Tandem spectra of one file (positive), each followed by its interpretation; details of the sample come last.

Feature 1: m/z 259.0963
259.096 = 1000 [C15H15O4+ precursor]; 252.951 = 72; 249.029 = 29; 246.112 = 24; 244.069 = 47; 243.065 = 24 [C14H11O4+ (CH4 lost)]; 234.953 = 33; 231.065 = 57 [C13H11O4+ (C2H4 lost)]; 230.050 = 30; 229.050 = 241 [C13H9O4+ (C2H6 lost)]; 228.072 = 46; 227.072 = 79; 226.064 = 23; 219.025 = 43; 217.048 = 63 [C12H9O4+ (C3H6 lost)]; 206.053 = 26; 205.050 = 45 [C11H9O4+ (C4H6 lost)]; 202.095 = 24; 202.031 = 34; 201.055 = 42 [C12H9O3+ (C3H6O lost)]; 196.077 = 29; 189.046 = 32; 187.037 = 45 [C11H7O3+ (C4H8O lost)]; 177.054 = 30 [C10H9O3+ (C5H6O lost)]; 174.030 = 24; 158.997 = 25; 157.101 = 23 [C12H13+]; 135.045 = 43 [C8H7O2+]
ID: Composition C15H15O4+; not identified further. It comes off at 2.1 min.
Possible structures for C15H14O4 [M+H]+ (probability): Xanthoxyletin, COc1c2c(cc3oc(=O)ccc13)OC(C)(C)C=C2 (0.10) | other (0.90)

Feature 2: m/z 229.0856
229.086 = 1000 [C14H13O3+ precursor]; 220.012 = 14; 214.061 = 65; 213.056 = 100 [C13H9O3+ (CH4 lost)]; 211.075 = 18 [C14H11O2+ (H2O lost)]; 211.040 = 16; 204.967 = 17; 200.957 = 14; 200.048 = 21; 196.777 = 17; 187.038 = 80 [C11H7O3+ (C3H6 lost)]; 186.061 = 12; 185.093 = 13; 184.051 = 13; 175.038 = 79 [C10H7O3+ (C4H6 lost)]; 171.052 = 19; 169.067 = 20; 159.050 = 12; 158.071 = 18; 155.085 = 13 [C12H11+ (C2H2O3 lost)]; 153.069 = 11 [C12H9+ (C2H4O3 lost)]; 151.101 = 16; 147.045 = 14 [C9H7O2+ (C5H6O lost)]; 145.101 = 23 [C11H13+ (C3O3 lost)]; 131.050 = 25; 127.037 = 11; 87.043 = 13 [C4H7O2+]; 84.963 = 22
ID: Composition C14H13O3+; not identified further. It comes off at 2.2 min.
Possible structures (probability): Seselin, CC1(C)C=Cc2c(ccc3ccc(=O)oc23)O1 as [M+H]+ (0.24) | Marmesin, CC(C)(O)C1Cc2cc3ccc(=O)oc3cc2O1 as [M+H-H2O]+ (0.09) | other (0.67)

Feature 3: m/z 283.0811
283.084 = 248; 265.072 = 339 [C13H13O6+ (H2O lost)]; 139.039 = 131 [C7H7O3+]; 122.031 = 52; 121.028 = 1000 [C7H5O2+]; 97.027 = 60 [C5H5O2+]
ID: Composition C13H15O7+; not identified further. It comes off at 2.3 min.

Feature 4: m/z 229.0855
229.086 = 1000 [C14H13O3+ precursor]; 221.117 = 21; 215.041 = 15; 214.061 = 101; 213.055 = 101 [C13H9O3+ (CH4 lost)]; 210.112 = 14; 204.967 = 27; 201.083 = 21; 201.051 = 24; 188.071 = 17; 186.954 = 36; 185.056 = 23; 175.039 = 184 [C10H7O3+ (C4H6 lost)]; 171.083 = 19; 171.028 = 15; 170.074 = 22; 169.070 = 17; 158.073 = 18; 153.066 = 15; 152.063 = 19; 152.040 = 14; 151.108 = 15; 137.030 = 18; 135.001 = 14; 132.059 = 16; 131.053 = 19; 128.041 = 23; 74.954 = 14
ID: Composition C14H13O3+; not identified further. It comes off at 2.4 min.
Possible structures (probability): Marmesin, CC(C)(O)C1Cc2cc3ccc(=O)oc3cc2O1 as [M+H-H2O]+ (0.30) | 6,7-dimethoxybenzo[f][1]benzofuran, COc1cc2cc3ccoc3cc2cc1OC as [M+H]+ (0.05) | Aegelinol, CC1(C)Oc2cc3oc(=O)ccc3cc2CC1O as [M+H-H2O]+ (0.04) | other (0.61)

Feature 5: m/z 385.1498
385.148 = 340 [C18H25O9+ precursor]; 368.137 = 53; 367.141 = 167; 224.098 = 110; 223.097 = 1000 [C12H15O4+]; 205.089 = 63; 145.050 = 49 [C6H9O4+]; 122.033 = 41; 121.028 = 522 [C7H5O2+]; 109.027 = 50 [C6H5O2+]; 81.033 = 44 [C5H5O+]
ID: Composition C18H25O9+; not identified further. It comes off at 2.6 min.

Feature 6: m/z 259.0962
259.096 = 1000 [C15H15O4+ precursor]; 252.956 = 24; 244.068 = 32; 242.121 = 40; 241.088 = 30; 235.086 = 19; 230.053 = 21; 229.049 = 195 [C13H9O4+ (C2H6 lost)]; 227.070 = 68 [C14H11O3+ (CH4O lost)]; 218.055 = 28; 217.051 = 40 [C12H9O4+ (C3H6 lost)]; 216.925 = 20; 213.056 = 31; 205.050 = 84 [C11H9O4+ (C4H6 lost)]; 203.011 = 18; 202.062 = 20; 201.056 = 64; 191.038 = 19; 190.060 = 29; 189.054 = 39 [C11H9O3+ (C4H6O lost)]; 188.070 = 68; 184.052 = 23; 181.067 = 18; 177.051 = 21; 174.056 = 30; 172.943 = 20; 161.062 = 22; 131.053 = 19
ID: Composition C15H15O4+; not identified further. Likely class: Coumarins and derivatives. It comes off at 2.7 min.

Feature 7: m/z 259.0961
259.096 = 1000 [C15H15O4+ precursor]; 254.956 = 30; 253.945 = 30; 252.958 = 54; 244.072 = 63; 243.067 = 46; 236.941 = 25; 234.940 = 43; 231.065 = 48 [C13H11O4+ (C2H4 lost)]; 230.056 = 23; 229.049 = 185 [C13H9O4+ (C2H6 lost)]; 227.068 = 77 [C14H11O3+ (CH4O lost)]; 218.050 = 28; 217.084 = 50 [C13H13O3+ (C2H2O lost)]; 217.048 = 39 [C12H9O4+ (C3H6 lost)]; 216.927 = 23; 216.038 = 35; 215.068 = 25 [C13H11O3+ (C2H4O lost)]; 213.052 = 23 [C13H9O3+ (C2H6O lost)]; 206.059 = 32; 205.051 = 75 [C11H9O4+ (C4H6 lost)]; 203.028 = 28; 201.054 = 43 [C12H9O3+ (C3H6O lost)]; 189.048 = 52; 178.058 = 22; 161.062 = 23; 157.070 = 32; 157.028 = 31
ID: Composition C15H15O4+; not identified further. It comes off at 2.7 min.
Possible structures for C15H14O4 [M+H]+ (probability): Xanthoxyletin, COc1c2c(cc3oc(=O)ccc13)OC(C)(C)C=C2 (0.25) | Luvangetin, COc1c2c(cc3ccc(=O)oc13)C=CC(C)(C)O2 (0.10) | Alloxanthoxyletin, COc1cc2oc(=O)ccc2c2c1C=CC(C)(C)O2 (0.08) | other (0.57)

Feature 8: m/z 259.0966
259.095 = 1000 [C15H15O4+ precursor]; 252.952 = 44; 245.068 = 23; 244.930 = 34; 244.071 = 41; 243.063 = 106 [C14H11O4+ (CH4 lost)]; 236.941 = 26; 234.954 = 42; 231.053 = 51; 230.050 = 32; 229.051 = 274 [C13H9O4+ (C2H6 lost)]; 228.076 = 28; 227.067 = 52; 219.063 = 23 [C12H11O4+ (C3H4 lost)]; 217.049 = 45 [C12H9O4+ (C3H6 lost)]; 213.056 = 46; 205.050 = 57 [C11H9O4+ (C4H6 lost)]; 203.032 = 41 [C11H7O4+ (C4H8 lost)]; 201.055 = 45 [C12H9O3+ (C3H6O lost)]; 194.060 = 26; 193.048 = 44 [C10H9O4+ (C5H6 lost)]; 189.052 = 75 [C11H9O3+ (C4H6O lost)]; 188.065 = 24; 175.081 = 25; 171.081 = 31 [C12H11O+ (C3H4O3 lost)]; 167.838 = 27; 161.059 = 44 [C10H9O2+ (C5H6O2 lost)]; 153.089 = 21
ID: Ion C15H15O4+, likely [M+H]+ of C15H14O4; structure open. It comes off at 2.7 min.
Possible structures for C15H14O4 [M+H]+ (probability): Xanthoxyletin, COc1c2c(cc3oc(=O)ccc13)OC(C)(C)C=C2 (0.16) | 5-Methoxyseselin, COc1cc2c(c3oc(=O)ccc13)C=CC(C)(C)O2 (0.12) | Alloxanthoxyletin, COc1cc2oc(=O)ccc2c2c1C=CC(C)(C)O2 (0.04) | other (0.68)

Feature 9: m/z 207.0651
207.065 = 1000 [C11H11O4+ precursor]; 176.043 = 57; 175.039 = 399 [C10H7O3+ (CH4O lost)]; 164.050 = 24; 157.038 = 18; 149.023 = 24 [C8H5O3+ (C3H6O lost)]; 148.049 = 23; 147.045 = 212 [C9H7O2+ (C2H4O2 lost)]; 136.055 = 19; 133.029 = 18 [C8H5O2+ (C3H6O2 lost)]; 120.057 = 16; 119.048 = 123 [C8H7O+ (C3H4O3 lost)]; 91.053 = 34 [C7H7+]
ID: Composition C11H11O4+; not identified further. It comes off at 2.8 min.

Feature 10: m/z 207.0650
207.065 = 1000 [C11H11O4+ precursor]; 179.070 = 39 [C10H11O3+ (CO lost)]; 176.042 = 33; 175.039 = 424 [C10H7O3+ (CH4O lost)]; 157.043 = 24; 147.044 = 151 [C9H7O2+ (C2H4O2 lost)]; 119.049 = 116 [C8H7O+ (C3H4O3 lost)]; 91.054 = 48 [C7H7+]
ID: Composition C11H11O4+; not identified further. It comes off at 2.9 min.

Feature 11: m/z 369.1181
369.118 = 206 [C17H21O9+ precursor]; 351.107 = 165 [C17H19O8+ (H2O lost)]; 208.068 = 81; 207.065 = 1000 [C11H11O4+]; 175.039 = 294 [C10H7O3+]; 147.044 = 107 [C9H7O2+]; 119.049 = 57 [C8H7O+]
ID: Composition C17H21O9+; not identified further. It comes off at 2.9 min.

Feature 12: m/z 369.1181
369.121 = 215 [C17H21O9+ precursor]; 351.107 = 192 [C17H19O8+ (H2O lost)]; 208.067 = 94; 207.065 = 1000 [C11H11O4+]; 207.029 = 44 [C10H7O5+]; 176.043 = 51; 175.038 = 331 [C10H7O3+]; 147.043 = 105 [C9H7O2+]; 119.049 = 122 [C8H7O+]; 81.033 = 50 [C5H5O+]
ID: Composition C17H21O9+; not identified further. Likely class: Cinnamic acids and derivatives. It comes off at 2.9 min.

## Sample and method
Organism: Citrus sinensis
MS platform: maXis 4G
Preparation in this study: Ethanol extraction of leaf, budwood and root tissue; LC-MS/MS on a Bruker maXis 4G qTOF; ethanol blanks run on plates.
Genotype: rootstock Swingle
Strain: Valencia scion
Extract: ethanol
Health: Sick
Material: Roots
Setting: orchard grove
Disease rating: 5
Study: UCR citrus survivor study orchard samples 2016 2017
